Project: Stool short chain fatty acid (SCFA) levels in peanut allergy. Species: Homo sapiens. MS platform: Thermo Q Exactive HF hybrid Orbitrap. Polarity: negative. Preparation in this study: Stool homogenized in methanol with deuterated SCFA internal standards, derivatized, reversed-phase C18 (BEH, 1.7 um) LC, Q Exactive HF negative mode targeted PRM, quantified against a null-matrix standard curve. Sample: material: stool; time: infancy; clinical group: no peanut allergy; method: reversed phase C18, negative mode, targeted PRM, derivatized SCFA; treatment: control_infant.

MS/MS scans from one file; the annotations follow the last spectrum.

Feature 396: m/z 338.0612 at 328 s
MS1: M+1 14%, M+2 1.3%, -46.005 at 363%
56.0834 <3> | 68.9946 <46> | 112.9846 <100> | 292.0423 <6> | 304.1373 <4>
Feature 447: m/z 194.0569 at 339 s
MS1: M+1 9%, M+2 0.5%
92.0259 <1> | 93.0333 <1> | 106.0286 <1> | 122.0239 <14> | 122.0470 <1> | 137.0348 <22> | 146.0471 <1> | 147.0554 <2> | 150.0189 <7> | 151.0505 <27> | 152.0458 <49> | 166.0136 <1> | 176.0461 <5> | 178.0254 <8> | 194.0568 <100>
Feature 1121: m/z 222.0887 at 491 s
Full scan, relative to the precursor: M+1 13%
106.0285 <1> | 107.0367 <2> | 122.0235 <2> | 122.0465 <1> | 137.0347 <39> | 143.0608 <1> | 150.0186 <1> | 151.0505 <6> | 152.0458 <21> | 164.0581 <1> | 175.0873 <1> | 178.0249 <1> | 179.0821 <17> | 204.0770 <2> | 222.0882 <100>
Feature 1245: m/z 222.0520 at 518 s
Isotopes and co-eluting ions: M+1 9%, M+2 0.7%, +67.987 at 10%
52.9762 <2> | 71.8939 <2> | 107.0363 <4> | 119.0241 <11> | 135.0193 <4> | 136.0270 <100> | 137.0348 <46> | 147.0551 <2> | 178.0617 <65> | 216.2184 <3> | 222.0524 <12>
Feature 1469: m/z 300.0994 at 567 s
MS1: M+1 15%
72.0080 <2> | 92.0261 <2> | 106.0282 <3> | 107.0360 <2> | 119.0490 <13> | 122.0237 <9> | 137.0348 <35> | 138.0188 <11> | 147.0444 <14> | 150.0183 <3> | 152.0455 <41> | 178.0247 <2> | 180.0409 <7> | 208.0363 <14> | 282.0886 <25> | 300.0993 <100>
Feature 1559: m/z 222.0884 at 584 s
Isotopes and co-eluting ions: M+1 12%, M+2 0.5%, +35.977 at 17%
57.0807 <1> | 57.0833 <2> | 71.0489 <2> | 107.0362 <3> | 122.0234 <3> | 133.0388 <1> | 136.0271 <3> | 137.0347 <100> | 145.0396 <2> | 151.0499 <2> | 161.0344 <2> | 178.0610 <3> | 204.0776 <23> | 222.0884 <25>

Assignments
396 (338.0612): Composition C11H11F3N3O6-; not identified further. Likely class: Benzene and substituted derivatives. Another ion of the same compound would help confirm this.
Fragment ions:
  68.9946 CF3-
  112.9846 C2F3O2-
447 (194.0569): Composition C8H8N3O3-; not identified further. May be an in-source fragment.
Fragment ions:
  122.0239 C6H4NO2- loss of C2H4N2O
  137.0348 C6H5N2O2- loss of C2H3NO
  150.0189 C7H4NO3- loss of CH4N2
  151.0505 C7H7N2O2- loss of HNCO
  152.0458 C6H6N3O2- loss of C2H2O
  176.0461 C8H6N3O2- loss of H2O
  178.0254 C7H4N3O3- loss of CH4
  194.0568 precursor
1121 (222.0887): C10H12N3O3-; most likely C10H13N3O3 as [M-H]-. No structure assigned.
Fragment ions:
  122.0235 C6H4NO2-
  137.0347 C6H5N2O2- loss of C4H7NO
  151.0505 C7H7N2O2- loss of C3H5NO
  152.0458 C6H6N3O2- loss of C4H6O
  179.0821 C9H11N2O2- loss of HNCO
  204.0770 C10H10N3O2- loss of H2O
  222.0882 precursor
Candidates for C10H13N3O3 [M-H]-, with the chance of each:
  11% N'-(4-nitrophenyl)butanehydrazide, CCCC(=O)NNc1ccc([N+](=O)[O-])cc1
  5% 2-methyl-N'-(3-nitrophenyl)propanehydrazide, CC(C)C(=O)NNc1cccc([N+](=O)[O-])c1
  3% CC(C)C(=O)NNc1ccc([N+](=O)[O-])cc1 (in silico)
  81% other
1245 (222.0520): C9H8N3O4-; most likely C9H9N3O4 as [M-H]-. No structure assigned. Likely class: Benzene and substituted derivatives.
Fragment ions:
  136.0270 C6H4N2O2-•
  137.0348 C6H5N2O2- loss of C3H3NO2
  178.0617 C8H8N3O2- loss of CO2
  222.0524 precursor
1469 (300.0994): Composition C15H14N3O4-; not identified further. Likely class: Benzene and substituted derivatives.
Fragment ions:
  119.0490 C8H7O-
  122.0237 C6H4NO2-
  137.0348 C6H5N2O2-
  138.0188 C6H4NO3-
  147.0444 C9H7O2-
  150.0183 C7H4NO3-
  152.0455 C6H6N3O2-
  178.0247 C7H4N3O3-
  180.0409 C7H6N3O3-
  208.0363 C8H6N3O4- loss of C7H8
  300.0993 precursor
1559 (222.0884): C10H12N3O3-; most likely C10H13N3O3 as [M-H]-. No structure assigned.
Fragment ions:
  137.0347 C6H5N2O2- loss of C4H7NO
  204.0776 C10H10N3O2- loss of H2O
  222.0884 precursor
Candidates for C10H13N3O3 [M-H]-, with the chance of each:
  11% N'-(4-nitrophenyl)butanehydrazide, CCCC(=O)NNc1ccc([N+](=O)[O-])cc1
  5% 2-methyl-N'-(3-nitrophenyl)propanehydrazide, CC(C)C(=O)NNc1cccc([N+](=O)[O-])c1
  3% CC(C)C(=O)NNc1ccc([N+](=O)[O-])cc1 (in silico)
  81% other
